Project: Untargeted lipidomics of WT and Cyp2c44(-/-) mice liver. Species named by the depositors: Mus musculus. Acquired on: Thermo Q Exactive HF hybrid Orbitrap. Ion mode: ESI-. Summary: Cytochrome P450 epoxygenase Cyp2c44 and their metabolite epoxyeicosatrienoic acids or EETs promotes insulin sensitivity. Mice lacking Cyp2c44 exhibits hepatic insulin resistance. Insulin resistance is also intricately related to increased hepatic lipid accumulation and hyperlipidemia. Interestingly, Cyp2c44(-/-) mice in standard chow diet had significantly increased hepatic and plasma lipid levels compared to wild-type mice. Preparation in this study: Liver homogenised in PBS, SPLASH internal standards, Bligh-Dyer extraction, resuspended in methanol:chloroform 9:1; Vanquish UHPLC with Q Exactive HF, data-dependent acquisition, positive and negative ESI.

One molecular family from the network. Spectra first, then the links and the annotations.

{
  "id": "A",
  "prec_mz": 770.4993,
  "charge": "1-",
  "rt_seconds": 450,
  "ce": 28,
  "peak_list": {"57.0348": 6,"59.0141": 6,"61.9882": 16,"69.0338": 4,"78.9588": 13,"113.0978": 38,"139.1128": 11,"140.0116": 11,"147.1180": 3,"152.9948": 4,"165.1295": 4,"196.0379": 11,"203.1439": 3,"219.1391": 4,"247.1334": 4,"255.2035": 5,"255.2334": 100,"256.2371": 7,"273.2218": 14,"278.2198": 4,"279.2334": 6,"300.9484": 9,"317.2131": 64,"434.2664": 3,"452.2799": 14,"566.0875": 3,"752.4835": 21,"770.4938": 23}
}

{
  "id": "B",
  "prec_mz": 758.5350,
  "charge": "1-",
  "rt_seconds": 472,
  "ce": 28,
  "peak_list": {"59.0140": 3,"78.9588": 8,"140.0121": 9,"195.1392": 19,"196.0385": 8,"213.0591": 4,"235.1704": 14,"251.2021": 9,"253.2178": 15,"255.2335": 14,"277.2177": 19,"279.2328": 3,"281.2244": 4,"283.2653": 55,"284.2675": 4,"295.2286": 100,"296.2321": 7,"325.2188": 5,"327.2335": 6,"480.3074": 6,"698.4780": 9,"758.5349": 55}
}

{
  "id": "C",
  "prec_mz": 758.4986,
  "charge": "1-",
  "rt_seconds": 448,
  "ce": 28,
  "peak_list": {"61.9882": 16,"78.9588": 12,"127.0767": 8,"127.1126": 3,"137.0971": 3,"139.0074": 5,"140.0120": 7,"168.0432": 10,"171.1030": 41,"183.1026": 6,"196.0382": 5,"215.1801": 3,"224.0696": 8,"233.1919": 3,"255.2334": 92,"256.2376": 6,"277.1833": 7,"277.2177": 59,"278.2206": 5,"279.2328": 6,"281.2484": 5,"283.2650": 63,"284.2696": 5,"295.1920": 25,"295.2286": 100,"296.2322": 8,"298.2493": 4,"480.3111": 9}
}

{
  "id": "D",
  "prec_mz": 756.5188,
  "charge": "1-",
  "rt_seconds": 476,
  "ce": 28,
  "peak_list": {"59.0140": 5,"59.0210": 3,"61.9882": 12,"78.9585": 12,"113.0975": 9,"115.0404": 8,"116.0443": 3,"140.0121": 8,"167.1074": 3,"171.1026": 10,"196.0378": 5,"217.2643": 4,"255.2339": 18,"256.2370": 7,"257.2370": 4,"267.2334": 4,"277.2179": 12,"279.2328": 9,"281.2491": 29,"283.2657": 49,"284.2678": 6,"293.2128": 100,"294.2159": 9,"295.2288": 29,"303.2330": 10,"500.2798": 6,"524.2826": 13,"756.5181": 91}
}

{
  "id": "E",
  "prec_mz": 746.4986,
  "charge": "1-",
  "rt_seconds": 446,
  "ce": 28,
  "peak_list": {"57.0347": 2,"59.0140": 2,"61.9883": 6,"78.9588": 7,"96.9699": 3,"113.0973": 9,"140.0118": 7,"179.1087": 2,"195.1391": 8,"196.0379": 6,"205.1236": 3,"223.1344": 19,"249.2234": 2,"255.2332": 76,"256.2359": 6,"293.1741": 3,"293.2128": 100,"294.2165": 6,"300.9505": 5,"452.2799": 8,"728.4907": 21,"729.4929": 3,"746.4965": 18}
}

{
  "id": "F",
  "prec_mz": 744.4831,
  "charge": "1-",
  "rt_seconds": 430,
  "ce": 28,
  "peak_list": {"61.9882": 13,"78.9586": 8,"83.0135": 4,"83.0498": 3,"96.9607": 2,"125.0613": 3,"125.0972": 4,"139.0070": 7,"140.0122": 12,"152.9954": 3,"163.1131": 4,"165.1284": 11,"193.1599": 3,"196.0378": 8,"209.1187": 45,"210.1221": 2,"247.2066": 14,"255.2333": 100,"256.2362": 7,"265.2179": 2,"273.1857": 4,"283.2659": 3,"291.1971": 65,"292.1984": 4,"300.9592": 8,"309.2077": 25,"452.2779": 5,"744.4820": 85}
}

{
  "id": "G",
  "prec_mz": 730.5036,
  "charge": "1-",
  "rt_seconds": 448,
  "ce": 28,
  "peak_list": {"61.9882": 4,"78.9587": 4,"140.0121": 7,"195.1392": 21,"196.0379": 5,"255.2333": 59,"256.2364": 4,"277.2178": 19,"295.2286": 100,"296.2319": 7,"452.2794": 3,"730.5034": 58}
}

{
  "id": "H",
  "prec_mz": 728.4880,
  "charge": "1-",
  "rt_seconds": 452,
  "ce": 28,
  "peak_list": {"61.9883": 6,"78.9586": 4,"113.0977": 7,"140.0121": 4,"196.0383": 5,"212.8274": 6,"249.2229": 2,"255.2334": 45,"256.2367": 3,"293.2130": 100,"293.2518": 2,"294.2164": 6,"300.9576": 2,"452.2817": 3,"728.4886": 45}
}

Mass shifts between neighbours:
G - H: 2.0156 (+H2)
E - H: 18.0106 (+H2O)
D - H: 28.0308 (+C2H4)
B - G: 28.0314 (+C2H4)
F - G: 13.9795 (+O -H2)
C - G: 27.9950 (+CO)
A - E: 24.0008 (+C2)

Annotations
H: Lipid PE 34:3;O (C39H72NO9P, [M-H]-); chains and positions are not fixed.
G: Peaks explained: 295.2286 C18H31O3-, 255.2333 C16H31O2-. Lipid PE 34:2;O (C39H74NO9P, [M-H]-); chains and positions are not fixed. Confidence 0.99.
E: [M-H]- of C39H74NO10P. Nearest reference: PE 34:2;O2; the fit is partial. Class: phosphatidylethanolamine.
D: The ion is C41H75NO9P-. Likely class: Glycerophospholipids.
B: Main product ions: 295.2286 C18H31O3-, 283.2653 C18H35O2-, 277.2177 C18H29O2-. Lipid PE 36:2;O (C41H78NO9P, [M-H]-); chains and positions are not fixed. Confidence 0.92.
F: Fragment formulas: 309.2077 C18H29O4-, 291.1971 C18H27O3-, 255.2333 C16H31O2-, 247.2066 C17H27O-, 209.1187 C12H17O3-, 140.0122 C2H7NO4P-. Precursor ion composition C39H71NO10P-; no structure assigned.
C: Best ion formula, uncertain: C40H73NO10P-. Likely class: Glycerophospholipids.
A: The ion is C41H73NO10P-. Likely class: Glycerophospholipids. Confidence 0.97.
